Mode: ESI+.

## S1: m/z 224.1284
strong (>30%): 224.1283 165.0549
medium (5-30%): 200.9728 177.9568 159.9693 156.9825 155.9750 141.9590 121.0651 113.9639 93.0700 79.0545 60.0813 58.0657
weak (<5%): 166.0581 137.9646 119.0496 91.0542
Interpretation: Ion formula C12H18NO3+; adduct and structure open. Eluted at 2.4 min.
Assigned peaks: m/z 224.1283 C12H18NO3+ (precursor) | m/z 165.0549 C9H9O3+ (loss of C3H9N) | m/z 121.0651 C8H9O+ | m/z 119.0496 C8H7O+ | m/z 93.0700 C7H9+ | m/z 91.0542 C7H7+ | m/z 79.0545 C6H7+ | m/z 60.0813 C3H10N+ | m/z 58.0657 C3H8N+

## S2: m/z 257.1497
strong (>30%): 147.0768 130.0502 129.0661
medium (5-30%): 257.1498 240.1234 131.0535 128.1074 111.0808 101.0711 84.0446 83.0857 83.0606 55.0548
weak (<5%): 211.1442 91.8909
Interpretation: Ion C12H21N2O4+, likely [M+H]+ of C12H20N2O4; structure open. Class: Carboxylic acids and derivatives. Eluted at 2.6 min.
Candidates for C12H20N2O4 [M+H]+, with the chance of each: N(2)-[(2E)-3-methylhex-2-enoyl]-glutamine, CCCC(C)=CC(=O)NC(CCC(N)=O)C(=O)O (17%) | 5-amino-2-(hept-2-enoylamino)-5-oxopentanoic acid, CCCCC=CC(=O)NC(CCC(N)=O)C(=O)O (in silico) (6%) | not listed (77%)
Assigned peaks: m/z 257.1498 C12H21N2O4+ (precursor) | m/z 240.1234 C12H18NO4+ (loss of NH3) | m/z 211.1442 C11H19N2O2+ (loss of CH2O2) | m/z 147.0768 C5H11N2O3+ | m/z 130.0502 C5H8NO3+ | m/z 129.0661 C5H9N2O2+ | m/z 128.1074 C7H14NO+ | m/z 111.0808 C7H11O+ | m/z 101.0711 C4H9N2O+ | m/z 84.0446 C4H6NO+ | m/z 83.0857 C6H11+ | m/z 83.0606 C4H7N2+ | m/z 55.0548 C4H7+

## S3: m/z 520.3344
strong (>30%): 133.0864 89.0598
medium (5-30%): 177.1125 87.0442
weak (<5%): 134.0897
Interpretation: [M+NH4]+ of undecaethylene glycol (C22H46O12); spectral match. OCCOCCOCCOCCOCCOCCOCCOCCOCCOCCOCCO. Eluted at 2.7 min.
Assigned peaks: m/z 177.1125 C8H17O4+ (piece *CCOCCOCCOCCO) | m/z 133.0864 C6H13O3+ (piece *CCOCCOCCO) | m/z 89.0598 C4H9O2+ (piece *CCOCCO) | m/z 87.0442 C4H7O2+

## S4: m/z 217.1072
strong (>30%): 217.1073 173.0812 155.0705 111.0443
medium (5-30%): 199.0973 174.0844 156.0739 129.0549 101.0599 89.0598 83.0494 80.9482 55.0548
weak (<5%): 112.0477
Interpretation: Ion formula C10H17O5+; adduct and structure open. Eluted at 2.7 min.
Assigned peaks: m/z 217.1073 C10H17O5+ (precursor) | m/z 199.0973 C10H15O4+ (loss of H2O) | m/z 173.0812 C8H13O4+ (loss of C2H4O) | m/z 155.0705 C8H11O3+ (loss of C2H6O2) | m/z 129.0549 C6H9O3+ (loss of C4H8O2) | m/z 111.0443 C6H7O2+ | m/z 101.0599 C5H9O2+ | m/z 89.0598 C4H9O2+ | m/z 83.0494 C5H7O+ | m/z 55.0548 C4H7+

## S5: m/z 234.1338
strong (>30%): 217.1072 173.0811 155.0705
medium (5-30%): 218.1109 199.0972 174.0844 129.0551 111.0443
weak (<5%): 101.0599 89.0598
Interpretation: Ion formula C10H20NO5+; adduct and structure open. Eluted at 2.7 min.
Assigned peaks: m/z 217.1072 C10H17O5+ (loss of NH3) | m/z 199.0972 C10H15O4+ (loss of H2O + NH3) | m/z 173.0811 C8H13O4+ (loss of C2H7NO) | m/z 155.0705 C8H11O3+ (loss of C2H9NO2) | m/z 129.0551 C6H9O3+ | m/z 111.0443 C6H7O2+ | m/z 101.0599 C5H9O2+ | m/z 89.0598 C4H9O2+

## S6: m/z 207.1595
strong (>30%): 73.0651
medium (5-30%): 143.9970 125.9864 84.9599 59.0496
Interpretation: Ion C10H23O4+, likely [M+H]+ of C10H22O4; structure open. Class: Organooxygen compounds. Eluted at 2.7 min.
Candidates for C10H22O4 [M+H]+, with the chance of each: COCC(C)OCC(C)OCC(C)O (48%) | 2-[2-(2-methoxypropoxy)propoxy]propan-1-ol, COC(C)COC(C)COC(C)CO (11%) | 2-[1-(1-methoxypropan-2-yloxy)propan-2-yloxy]propan-1-ol, COCC(C)OCC(C)OC(C)CO (4%) | 1-[1-(2-methoxypropoxy)propan-2-yloxy]propan-2-ol, COC(C)COCC(C)OCC(C)O (4%) | not listed (33%)
Assigned peaks: m/z 73.0651 C4H9O+ | m/z 59.0496 C3H7O+

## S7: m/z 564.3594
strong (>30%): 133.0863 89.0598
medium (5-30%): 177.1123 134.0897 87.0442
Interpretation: [M+NH4]+ of C24H50O13. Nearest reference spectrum dodecaethylene glycol, OCCOCCOCCOCCOCCOCCOCCOCCOCCOCCOCCOCCO; the fit is partial, so an isomer is as likely. Eluted at 2.7 min.
Assigned peaks: m/z 177.1123 C8H17O4+ | m/z 133.0863 C6H13O3+ | m/z 89.0598 C4H9O2+ | m/z 87.0442 C4H7O2+

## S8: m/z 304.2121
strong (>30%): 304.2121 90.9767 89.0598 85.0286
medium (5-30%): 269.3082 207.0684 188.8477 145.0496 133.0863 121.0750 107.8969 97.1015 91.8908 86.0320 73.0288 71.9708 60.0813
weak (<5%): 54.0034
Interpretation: [M+H]+ of CAR 8:0;O, C15H29NO5 (rule-based lipid annotation). Eluted at 2.7 min.
Assigned peaks: m/z 304.2121 C15H30NO5+ (precursor) | m/z 145.0496 C6H9O4+ | m/z 133.0863 C6H13O3+ | m/z 97.1015 C7H13+ | m/z 89.0598 C4H9O2+ | m/z 85.0286 C4H5O2+ | m/z 73.0288 C3H5O2+ | m/z 60.0813 C3H10N+

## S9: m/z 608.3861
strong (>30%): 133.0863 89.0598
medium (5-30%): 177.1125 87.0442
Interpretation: [M+NH4]+ of C26H54O14: HO-PEG13-OH, OCCOCCOCCOCCOCCOCCOCCOCCOCCOCCOCCOCCOCCO. Class: Organooxygen compounds. Eluted at 2.8 min.
Candidates for C26H54O14 [M+NH4]+, with the chance of each: HO-PEG13-OH, OCCOCCOCCOCCOCCOCCOCCOCCOCCOCCOCCOCCOCCO (95%) | not listed (5%)
Assigned peaks: m/z 177.1125 C8H17O4+ (piece *CCOCCOCCOCCO) | m/z 133.0863 C6H13O3+ (piece *CCOCCOCCO) | m/z 89.0598 C4H9O2+ (piece *CCOCCO) | m/z 87.0442 C4H7O2+

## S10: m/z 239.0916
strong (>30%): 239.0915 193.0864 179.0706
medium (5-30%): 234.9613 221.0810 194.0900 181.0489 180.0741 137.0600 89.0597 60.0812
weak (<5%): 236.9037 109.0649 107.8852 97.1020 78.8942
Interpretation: Ion C12H15O5+, likely [M+H]+ of C12H14O5; structure open. Eluted at 2.8 min.
Candidates for C12H14O5 [M+H]+, with the chance of each: 3-carboxy-4-methyl-5-propylene-2-furanpropanoic acid, CC=Cc1oc(CCC(=O)O)c(C(=O)O)c1C (25%) | 3,4-dimethyl-5-carboxyethyl-2-furanacrylic acid, Cc1c(C=CC(=O)O)oc(CCC(=O)O)c1C (14%) | CC1=CC(=O)C(CC(=O)O)(CC(=O)O)C(C)=C1 (4%) | CC1=CC=C(C)C(CC(=O)O)(CC(=O)O)C1=O (3%) | not listed (54%)
Assigned peaks: m/z 239.0915 C12H15O5+ (precursor) | m/z 221.0810 C12H13O4+ (loss of H2O) | m/z 193.0864 C11H13O3+ (loss of CH2O2) | m/z 181.0489 C9H9O4+ (loss of C3H6O) | m/z 179.0706 C10H11O3+ (loss of C2H4O2) | m/z 137.0600 C8H9O2+ | m/z 109.0649 C7H9O+ | m/z 89.0597 C4H9O2+

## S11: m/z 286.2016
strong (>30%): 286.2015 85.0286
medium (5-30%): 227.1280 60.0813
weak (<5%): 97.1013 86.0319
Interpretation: Ion formula C15H28NO4+; adduct and structure open. Eluted at 3.1 min.
Assigned peaks: m/z 286.2015 C15H28NO4+ (precursor) | m/z 227.1280 C12H19O4+ (loss of C3H9N) | m/z 97.1013 C7H13+ | m/z 85.0286 C4H5O2+ | m/z 60.0813 C3H10N+

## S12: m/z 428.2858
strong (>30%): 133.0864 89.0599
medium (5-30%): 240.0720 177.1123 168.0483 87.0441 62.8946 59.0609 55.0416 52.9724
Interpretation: Ion C19H42NO9+, likely [M+NH4]+ of C19H38O9; structure open. Eluted at 3.3 min.
Candidates for C19H38O9 [M+NH4]+, with the chance of each: C=CCOCCOCCOCCOCCOCCOCCOCCOCCO (33%) | CC(C)(C)OC(=O)CCOCCOCCOCCOCCOCCOCCO (14%) | C=C(C)OCCOCCOCCOCCOCCOCCOCCOCCO (8%) | OCCOCCOCCOCCOCCOCCOCCOC1CCCCO1 (4%) | COC(=O)CCOCCOCCOCCOCCOCCOCCOC(C)C (3%) | not listed (38%)
Assigned peaks: m/z 177.1123 C8H17O4+ | m/z 133.0864 C6H13O3+ | m/z 89.0599 C4H9O2+ | m/z 87.0441 C4H7O2+

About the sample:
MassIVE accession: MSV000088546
